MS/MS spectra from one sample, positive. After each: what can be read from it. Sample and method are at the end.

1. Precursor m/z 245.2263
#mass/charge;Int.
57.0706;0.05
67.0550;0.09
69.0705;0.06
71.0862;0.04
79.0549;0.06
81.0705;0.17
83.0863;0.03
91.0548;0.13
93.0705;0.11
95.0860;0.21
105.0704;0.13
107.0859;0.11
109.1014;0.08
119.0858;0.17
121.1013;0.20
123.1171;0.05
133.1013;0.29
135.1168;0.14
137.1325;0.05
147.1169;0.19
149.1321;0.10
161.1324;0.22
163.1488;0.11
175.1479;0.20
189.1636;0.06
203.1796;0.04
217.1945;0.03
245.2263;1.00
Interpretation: Ion formula C18H29+; adduct and structure open. (p = 1.00). Observed at 7.5 min.
Peak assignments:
  245.2263 = C18H29+ (precursor)
  217.1945 = C16H25+ (loss of C2H4)
  203.1796 = C15H23+ (loss of C3H6)
  189.1636 = C14H21+ (loss of C4H8)
  175.1479 = C13H19+ (loss of C5H10)
  163.1488 = C12H19+ (loss of C6H10)
  161.1324 = C12H17+ (loss of C6H12)
  149.1321 = C11H17+ (loss of C7H12)
  147.1169 = C11H15+ (loss of C7H14)
  137.1325 = C10H17+
  135.1168 = C10H15+
  133.1013 = C10H13+
  123.1171 = C9H15+
  121.1013 = C9H13+
  119.0858 = C9H11+
  109.1014 = C8H13+
  107.0859 = C8H11+
  105.0704 = C8H9+
  95.0860 = C7H11+
  93.0705 = C7H9+
  91.0548 = C7H7+
  83.0863 = C6H11+
  81.0705 = C6H9+
  79.0549 = C6H7+
  71.0862 = C5H11+
  69.0705 = C5H9+
  67.0550 = C5H7+
  57.0706 = C4H9+

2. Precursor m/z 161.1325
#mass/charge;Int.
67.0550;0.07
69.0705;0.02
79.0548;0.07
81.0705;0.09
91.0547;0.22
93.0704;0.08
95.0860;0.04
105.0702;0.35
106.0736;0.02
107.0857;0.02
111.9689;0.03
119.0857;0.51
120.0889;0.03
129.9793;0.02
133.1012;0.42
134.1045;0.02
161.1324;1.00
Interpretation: Ion formula C12H17+; adduct and structure open. (p = 0.99). Observed at 7.1 min.
Peak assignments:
  161.1324 = C12H17+ (precursor)
  133.1012 = C10H13+ (loss of C2H4)
  119.0857 = C9H11+ (loss of C3H6)
  105.0702 = C8H9+ (loss of C4H8)
  95.0860 = C7H11+ (loss of C5H6)
  93.0704 = C7H9+ (loss of C5H8)
  91.0547 = C7H7+ (loss of C5H10)
  81.0705 = C6H9+ (loss of C6H8)
  79.0548 = C6H7+ (loss of C6H10)
  69.0705 = C5H9+ (loss of C7H8)
  67.0550 = C5H7+ (loss of C7H10)

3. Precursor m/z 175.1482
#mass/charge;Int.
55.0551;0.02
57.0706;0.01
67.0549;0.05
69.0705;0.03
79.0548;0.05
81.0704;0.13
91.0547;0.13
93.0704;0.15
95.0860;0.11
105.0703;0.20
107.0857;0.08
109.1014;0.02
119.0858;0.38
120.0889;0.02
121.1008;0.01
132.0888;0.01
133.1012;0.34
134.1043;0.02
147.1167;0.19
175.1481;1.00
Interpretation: Ion formula C13H19+; adduct and structure open. (p = 1.00). Observed at 7.1 min.
Peak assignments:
  175.1481 = C13H19+ (precursor)
  147.1167 = C11H15+ (loss of C2H4)
  133.1012 = C10H13+ (loss of C3H6)
  119.0858 = C9H11+ (loss of C4H8)
  109.1014 = C8H13+ (loss of C5H6)
  107.0857 = C8H11+ (loss of C5H8)
  105.0703 = C8H9+ (loss of C5H10)
  95.0860 = C7H11+ (loss of C6H8)
  93.0704 = C7H9+ (loss of C6H10)
  91.0547 = C7H7+ (loss of C6H12)
  81.0704 = C6H9+ (loss of C7H10)
  79.0548 = C6H7+ (loss of C7H12)
  69.0705 = C5H9+
  67.0549 = C5H7+
  55.0551 = C4H7+

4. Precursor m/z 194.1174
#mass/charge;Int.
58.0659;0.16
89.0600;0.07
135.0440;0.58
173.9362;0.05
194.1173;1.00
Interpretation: Ion C11H16NO2+, likely [M+H]+ of C11H15NO2; structure open. (p = 0.90). Observed at 9.2 min.
Structure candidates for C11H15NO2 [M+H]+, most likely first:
  1,3-Benzodioxolylbutanamine, CCC(N)Cc1ccc2c(c1)OCO2 0.11
  CNC(C)Cc1cccc(C(=O)O)c1 (in silico) 0.04
  3-[[ethyl(methyl)amino]methyl]benzoic acid, CCN(C)Cc1cccc(C(=O)O)c1 0.04
  none of these 0.81
Peak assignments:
  194.1173 = C11H16NO2+ (precursor)
  135.0440 = C8H7O2+ (loss of C3H9N)
  58.0659 = C3H8N+

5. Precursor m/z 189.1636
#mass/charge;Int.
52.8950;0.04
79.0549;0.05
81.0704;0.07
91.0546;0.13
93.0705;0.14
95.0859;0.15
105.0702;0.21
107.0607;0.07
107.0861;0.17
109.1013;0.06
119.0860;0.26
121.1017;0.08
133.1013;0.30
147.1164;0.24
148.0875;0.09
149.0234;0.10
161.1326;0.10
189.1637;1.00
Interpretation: Ion formula C14H21+; adduct and structure open. (p = 1.00). Observed at 8.1 min.
Peak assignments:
  189.1637 = C14H21+ (precursor)
  161.1326 = C12H17+ (loss of C2H4)
  147.1164 = C11H15+ (loss of C3H6)
  133.1013 = C10H13+ (loss of C4H8)
  121.1017 = C9H13+ (loss of C5H8)
  119.0860 = C9H11+ (loss of C5H10)
  109.1013 = C8H13+ (loss of C6H8)
  107.0861 = C8H11+ (loss of C6H10)
  105.0702 = C8H9+ (loss of C6H12)
  95.0859 = C7H11+ (loss of C7H10)
  93.0705 = C7H9+ (loss of C7H12)
  91.0546 = C7H7+ (loss of C7H14)
  81.0704 = C6H9+
  79.0549 = C6H7+

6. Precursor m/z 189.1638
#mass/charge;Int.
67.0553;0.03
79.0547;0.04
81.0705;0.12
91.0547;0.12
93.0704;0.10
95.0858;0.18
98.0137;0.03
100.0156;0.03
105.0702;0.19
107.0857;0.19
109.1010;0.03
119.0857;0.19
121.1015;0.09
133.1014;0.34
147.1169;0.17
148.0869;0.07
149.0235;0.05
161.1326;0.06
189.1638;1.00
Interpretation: Ion formula C14H21+; adduct and structure open. (p = 1.00). Observed at 7.5 min.
Peak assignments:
  189.1638 = C14H21+ (precursor)
  161.1326 = C12H17+ (loss of C2H4)
  147.1169 = C11H15+ (loss of C3H6)
  133.1014 = C10H13+ (loss of C4H8)
  121.1015 = C9H13+ (loss of C5H8)
  119.0857 = C9H11+ (loss of C5H10)
  109.1010 = C8H13+ (loss of C6H8)
  107.0857 = C8H11+ (loss of C6H10)
  105.0702 = C8H9+ (loss of C6H12)
  95.0858 = C7H11+ (loss of C7H10)
  93.0704 = C7H9+ (loss of C7H12)
  91.0547 = C7H7+ (loss of C7H14)
  81.0705 = C6H9+
  79.0547 = C6H7+
  67.0553 = C5H7+

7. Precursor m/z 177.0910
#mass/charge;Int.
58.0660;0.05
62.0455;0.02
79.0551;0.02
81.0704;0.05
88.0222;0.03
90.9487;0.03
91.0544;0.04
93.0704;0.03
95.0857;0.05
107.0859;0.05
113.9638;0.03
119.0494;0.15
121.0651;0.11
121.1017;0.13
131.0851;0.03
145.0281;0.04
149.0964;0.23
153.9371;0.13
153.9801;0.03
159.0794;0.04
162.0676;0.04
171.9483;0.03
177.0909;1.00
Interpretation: Ion formula C11H13O2+; adduct and structure open. (p = 0.99). Observed at 7.9 min.
Structure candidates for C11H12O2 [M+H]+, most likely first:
  Allyl phenylacetate, C=CCOC(=O)Cc1ccccc1 0.20
  3-(4-methoxyphenyl)-2-methylprop-2-enal, COc1ccc(C=C(C)C=O)cc1 0.08
  none of these 0.72
Peak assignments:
  177.0909 = C11H13O2+ (precursor)
  162.0676 = C10H10O2+•
  149.0964 = C10H13O+ (loss of CO)
  131.0851 = C10H11+ (loss of CH2O2)
  121.1017 = C9H13+ (loss of C2O2)
  121.0651 = C8H9O+ (loss of C3H4O)
  119.0494 = C8H7O+ (loss of C3H6O)
  107.0859 = C8H11+ (loss of C3H2O2)
  95.0857 = C7H11+ (loss of C4H2O2)
  93.0704 = C7H9+ (loss of C4H4O2)
  91.0544 = C7H7+ (loss of C4H6O2)
  81.0704 = C6H9+ (loss of C5H4O2)
  79.0551 = C6H7+ (loss of C5H6O2)

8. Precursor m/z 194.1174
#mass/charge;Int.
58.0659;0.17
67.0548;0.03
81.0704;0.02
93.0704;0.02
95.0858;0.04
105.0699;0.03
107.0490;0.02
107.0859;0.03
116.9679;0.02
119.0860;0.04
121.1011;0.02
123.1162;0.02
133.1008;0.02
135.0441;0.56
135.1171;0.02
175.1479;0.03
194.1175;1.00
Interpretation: Ion formula C11H16NO2+; adduct and structure open. (p = 1.00). Observed at 7.2 min.
Structure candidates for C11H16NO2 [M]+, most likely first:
  (4-carboxyphenyl)methyl-trimethylazanium, C[N+](C)(C)Cc1ccc(C(=O)O)cc1 0.30
  none of these 0.70
Peak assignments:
  194.1175 = C11H16NO2+ (precursor)
  135.1171 = C10H15+ (loss of CHNO2)
  135.0441 = C8H7O2+ (loss of C3H9N)
  121.1011 = C9H13+ (loss of C2H3NO2)
  119.0860 = C9H11+ (loss of C2H5NO2)
  107.0859 = C8H11+ (loss of C3H5NO2)
  105.0699 = C8H9+ (loss of C3H7NO2)
  95.0858 = C7H11+ (loss of C4H5NO2)
  93.0704 = C7H9+
  81.0704 = C6H9+
  67.0548 = C5H7+
  58.0659 = C3H8N+

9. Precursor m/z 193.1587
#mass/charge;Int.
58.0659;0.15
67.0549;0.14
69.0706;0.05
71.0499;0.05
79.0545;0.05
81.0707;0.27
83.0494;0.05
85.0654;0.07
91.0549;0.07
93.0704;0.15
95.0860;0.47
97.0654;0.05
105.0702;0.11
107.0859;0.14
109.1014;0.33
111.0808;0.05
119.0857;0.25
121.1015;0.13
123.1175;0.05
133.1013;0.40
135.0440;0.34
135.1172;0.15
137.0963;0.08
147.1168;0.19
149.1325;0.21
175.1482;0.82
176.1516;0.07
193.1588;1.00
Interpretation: Ion formula C13H21O+; adduct and structure open. (p = 1.00). Observed at 8.1 min.
Peak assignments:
  193.1588 = C13H21O+ (precursor)
  175.1482 = C13H19+ (loss of H2O)
  149.1325 = C11H17+ (loss of C2H4O)
  147.1168 = C11H15+ (loss of C2H6O)
  137.0963 = C9H13O+ (loss of C4H8)
  135.1172 = C10H15+ (loss of C3H6O)
  133.1013 = C10H13+ (loss of C3H8O)
  123.1175 = C9H15+ (loss of C4H6O)
  121.1015 = C9H13+ (loss of C4H8O)
  119.0857 = C9H11+ (loss of C4H10O)
  111.0808 = C7H11O+ (loss of C6H10)
  109.1014 = C8H13+ (loss of C5H8O)
  107.0859 = C8H11+ (loss of C5H10O)
  105.0702 = C8H9+ (loss of C5H12O)
  97.0654 = C6H9O+ (loss of C7H12)
  95.0860 = C7H11+ (loss of C6H10O)
  93.0704 = C7H9+
  91.0549 = C7H7+
  85.0654 = C5H9O+
  83.0494 = C5H7O+
  81.0707 = C6H9+
  79.0545 = C6H7+
  71.0499 = C4H7O+
  69.0706 = C5H9+
  67.0549 = C5H7+

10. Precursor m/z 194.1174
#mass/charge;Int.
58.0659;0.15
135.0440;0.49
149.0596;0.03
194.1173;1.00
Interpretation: Ion C11H16NO2+, likely [M+H]+ of C11H15NO2; structure open. (p = 0.94). Observed at 8.7 min.
Structure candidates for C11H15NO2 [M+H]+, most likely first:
  1,3-Benzodioxolylbutanamine, CCC(N)Cc1ccc2c(c1)OCO2 0.09
  3-[[ethyl(methyl)amino]methyl]benzoic acid, CCN(C)Cc1cccc(C(=O)O)c1 0.07
  CNC(C)Cc1cccc(C(=O)O)c1 (in silico) 0.04
  none of these 0.80
Peak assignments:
  194.1173 = C11H16NO2+ (precursor)
  149.0596 = C9H9O2+ (loss of C2H7N)
  135.0440 = C8H7O2+ (loss of C3H9N)
  58.0659 = C3H8N+

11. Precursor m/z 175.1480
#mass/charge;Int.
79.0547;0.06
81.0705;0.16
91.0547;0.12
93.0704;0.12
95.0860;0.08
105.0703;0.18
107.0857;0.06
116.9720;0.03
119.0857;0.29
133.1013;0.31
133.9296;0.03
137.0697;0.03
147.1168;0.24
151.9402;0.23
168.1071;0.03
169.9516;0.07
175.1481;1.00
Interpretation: Ion formula C13H19+; adduct and structure open. (p = 1.00) May be an in-source fragment of scan 9. Observed at 8.1 min.
Peak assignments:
  175.1481 = C13H19+ (precursor)
  147.1168 = C11H15+ (loss of C2H4)
  133.1013 = C10H13+ (loss of C3H6)
  119.0857 = C9H11+ (loss of C4H8)
  107.0857 = C8H11+ (loss of C5H8)
  105.0703 = C8H9+ (loss of C5H10)
  95.0860 = C7H11+ (loss of C6H8)
  93.0704 = C7H9+ (loss of C6H10)
  91.0547 = C7H7+ (loss of C6H12)
  81.0705 = C6H9+ (loss of C7H10)
  79.0547 = C6H7+ (loss of C7H12)

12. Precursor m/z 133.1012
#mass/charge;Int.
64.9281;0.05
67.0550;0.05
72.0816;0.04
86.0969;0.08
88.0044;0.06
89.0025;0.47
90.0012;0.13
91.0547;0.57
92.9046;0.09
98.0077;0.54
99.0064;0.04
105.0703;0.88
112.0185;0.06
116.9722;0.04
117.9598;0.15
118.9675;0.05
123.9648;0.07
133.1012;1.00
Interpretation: Ion formula C10H13+; adduct and structure open. (p = 1.00). Observed at 7.5 min.
Peak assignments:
  133.1012 = C10H13+ (precursor)
  105.0703 = C8H9+ (loss of C2H4)
  91.0547 = C7H7+ (loss of C3H6)
  67.0550 = C5H7+ (loss of C5H6)

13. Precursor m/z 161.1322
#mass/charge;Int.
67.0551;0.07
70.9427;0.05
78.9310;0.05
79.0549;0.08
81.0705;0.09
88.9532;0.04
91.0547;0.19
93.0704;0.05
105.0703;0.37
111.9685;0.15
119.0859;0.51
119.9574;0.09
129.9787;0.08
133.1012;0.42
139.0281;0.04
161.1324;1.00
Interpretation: Ion formula C12H17+; adduct and structure open. (p = 1.00). Observed at 8.1 min.
Peak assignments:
  161.1324 = C12H17+ (precursor)
  133.1012 = C10H13+ (loss of C2H4)
  119.0859 = C9H11+ (loss of C3H6)
  105.0703 = C8H9+ (loss of C4H8)
  93.0704 = C7H9+ (loss of C5H8)
  91.0547 = C7H7+ (loss of C5H10)
  81.0705 = C6H9+ (loss of C6H8)
  79.0549 = C6H7+ (loss of C6H10)
  67.0551 = C5H7+ (loss of C7H10)

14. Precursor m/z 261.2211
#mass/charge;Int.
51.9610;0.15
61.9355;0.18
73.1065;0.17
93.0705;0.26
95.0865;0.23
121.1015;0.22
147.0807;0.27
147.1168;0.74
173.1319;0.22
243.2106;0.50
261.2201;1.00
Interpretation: Ion formula C18H29O+; adduct and structure open. Likely class: Steroids and steroid derivatives. (p = 0.99). Observed at 7.7 min.
Structure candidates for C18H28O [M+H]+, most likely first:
  CC12CCC3C4CCCCC4CCC3C1CCC2=O 0.12
  CC12C=CCC1C1CCC3CC(O)CCC3C1CC2 (in silico) 0.05
  none of these 0.83
Peak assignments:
  261.2201 = C18H29O+ (precursor)
  243.2106 = C18H27+ (loss of H2O)
  173.1319 = C13H17+ (loss of C5H12O)
  147.1168 = C11H15+
  147.0807 = C10H11O+
  121.1015 = C9H13+
  95.0865 = C7H11+
  93.0705 = C7H9+

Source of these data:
Organism: Rattus norvegicus
Mass spectrometer: Q Exactive
Study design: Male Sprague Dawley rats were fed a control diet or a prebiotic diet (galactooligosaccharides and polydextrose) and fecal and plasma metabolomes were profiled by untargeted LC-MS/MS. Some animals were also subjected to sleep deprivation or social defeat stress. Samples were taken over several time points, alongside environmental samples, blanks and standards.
Strain: Sprague Dawley
Treatment: prebiotic diet (GOS and polydextrose)
Time: time point 2
Extract: methanol-water methanol-water (1:1)
Method: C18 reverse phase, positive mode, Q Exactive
Material: feces
Latitude and longitude as deposited: 42.06 N, 87.67 W
Project: ONR Primary - Stool and Plasma
